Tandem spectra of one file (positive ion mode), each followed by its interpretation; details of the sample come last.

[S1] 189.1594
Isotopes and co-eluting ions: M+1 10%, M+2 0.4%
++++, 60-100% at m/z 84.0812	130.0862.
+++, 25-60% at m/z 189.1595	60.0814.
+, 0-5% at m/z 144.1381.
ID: The ion is C9H21N2O2+. Class: Carboxylic acids and derivatives. tR 701 s. Energy setting: 35.
Peaks:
60.0814: C3H10N+
84.0812: C5H10N+
130.0862: C6H12NO2+ loss of C3H9N
144.1381: C8H18NO+ loss of CH3NO
189.1595: C9H21N2O2+ (precursor)

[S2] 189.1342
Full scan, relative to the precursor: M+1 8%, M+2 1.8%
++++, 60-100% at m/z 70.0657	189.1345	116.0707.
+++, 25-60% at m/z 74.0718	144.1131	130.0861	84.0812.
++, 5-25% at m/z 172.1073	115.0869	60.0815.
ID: C7H16N4O2, [M+H]+: Targinine or an isomer (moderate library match). C(=O)(O)C(N)CCCNC(=N)NC. tR 735 s. Energy setting: 35.
Peaks:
70.0657: C4H8N+
115.0869: C5H11N2O+ loss of C2H6N2O
116.0707: C5H10NO2+ loss of C2H7N3
144.1131: C6H14N3O+ loss of CH3NO
172.1073: C7H14N3O2+ loss of NH3
189.1345: C7H17N4O2+ (precursor)

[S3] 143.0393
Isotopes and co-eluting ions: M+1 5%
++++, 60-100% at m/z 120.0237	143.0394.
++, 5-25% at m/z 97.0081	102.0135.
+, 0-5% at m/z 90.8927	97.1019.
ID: No confident match or formula. tR 739 s. Energy setting: 35.

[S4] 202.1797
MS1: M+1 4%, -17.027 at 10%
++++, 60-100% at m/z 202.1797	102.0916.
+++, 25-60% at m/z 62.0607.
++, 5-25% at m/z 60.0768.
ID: The ion is C11H24NO2+. tR 712 s. Energy setting: 35.
Peaks:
62.0607: C2H8NO+
102.0916: C5H12NO+
202.1797: C11H24NO2+ (precursor)
Structure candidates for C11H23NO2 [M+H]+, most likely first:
0.46 4-Hydroxy-1-(2-hydroxyethyl)-2,2,6,6-tetramethylpiperidine, CC1(C)CC(O)CC(C)(C)N1CCO
0.54 not listed

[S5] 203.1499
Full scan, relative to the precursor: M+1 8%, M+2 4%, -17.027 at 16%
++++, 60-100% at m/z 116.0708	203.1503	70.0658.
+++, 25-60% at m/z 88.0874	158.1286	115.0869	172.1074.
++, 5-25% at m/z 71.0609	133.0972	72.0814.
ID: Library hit: Symmetric dimethylarginine; C8H18N4O2; [M+H]+; C(=O)(O)C(N)CCCNC(=NC)NC. Alternative with the same formula: N,N-dimethylarginine (CN(C)C(=N)NCCCC(N)C(=O)O). Class: Carboxylic acids and derivatives. tR 650 s. Energy setting: 35.
Peaks:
70.0658: C4H8N+
71.0609: C3H7N2+
72.0814: C4H10N+
88.0874: C3H10N3+
115.0869: C5H11N2O+ loss of C3H8N2O
116.0708: C5H10NO2+ loss of C3H9N3
133.0972: C5H13N2O2+ loss of C3H6N2
158.1286: C7H16N3O+ loss of CH3NO
172.1074: C7H14N3O2+ loss of CH5N
203.1503: C8H19N4O2+ (precursor)

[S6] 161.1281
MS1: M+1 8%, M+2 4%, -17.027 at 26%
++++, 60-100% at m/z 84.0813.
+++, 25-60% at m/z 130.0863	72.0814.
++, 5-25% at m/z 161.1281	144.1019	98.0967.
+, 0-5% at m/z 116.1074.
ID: Neutral formula C7H16N2O2 ([M+H]+); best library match N-Methyllysine, SMILES CNCCCCC(N)C(=O)O. tR 729 s. Energy setting: 35.
Peaks:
84.0813: C5H10N+ loss of C2H7NO2
98.0967: C6H12N+ loss of CH5NO2
116.1074: C6H14NO+ loss of CH3NO
130.0863: C6H12NO2+ loss of CH5N
144.1019: C7H14NO2+ loss of NH3
161.1281: C7H17N2O2+ (precursor)

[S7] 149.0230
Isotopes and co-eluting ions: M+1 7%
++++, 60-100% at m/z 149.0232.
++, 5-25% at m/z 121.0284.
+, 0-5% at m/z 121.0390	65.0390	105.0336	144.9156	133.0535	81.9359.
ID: The ion is C8H5O3+. tR 708 s. Energy setting: 35.
Peaks:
65.0390: C5H5+ loss of C3O3
105.0336: C7H5O+ loss of CO2
121.0284: C7H5O2+ loss of CO
149.0232: C8H5O3+ (precursor)

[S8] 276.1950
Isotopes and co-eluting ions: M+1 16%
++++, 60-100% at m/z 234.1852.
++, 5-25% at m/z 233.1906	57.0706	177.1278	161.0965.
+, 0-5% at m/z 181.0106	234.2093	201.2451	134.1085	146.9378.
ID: The ion is C17H26NO2+. tR 664 s. Energy setting: 35.
Peaks:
57.0706: C4H9+
161.0965: C11H13O+
177.1278: C12H17O+ loss of C5H9NO
233.1906: C16H25O+ loss of HNCO
234.1852: C15H24NO+ loss of C2H2O
Structure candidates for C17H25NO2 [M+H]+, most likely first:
0.10 CC(C)(C)c1cc(C2CC(=O)N2)cc(C(C)(C)C)c1O (in silico)
0.03 3-(3,5-ditert-butyl-2-hydroxyphenyl)prop-2-enamide, CC(C)(C)c1cc(C=CC(N)=O)c(O)c(C(C)(C)C)c1
0.87 not listed

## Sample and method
Sample origin: Mus musculus
Mass spectrometer: Thermo Q Exactive Orbitrap
Genotype: wild type
Method: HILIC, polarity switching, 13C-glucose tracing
Material: placenta
Run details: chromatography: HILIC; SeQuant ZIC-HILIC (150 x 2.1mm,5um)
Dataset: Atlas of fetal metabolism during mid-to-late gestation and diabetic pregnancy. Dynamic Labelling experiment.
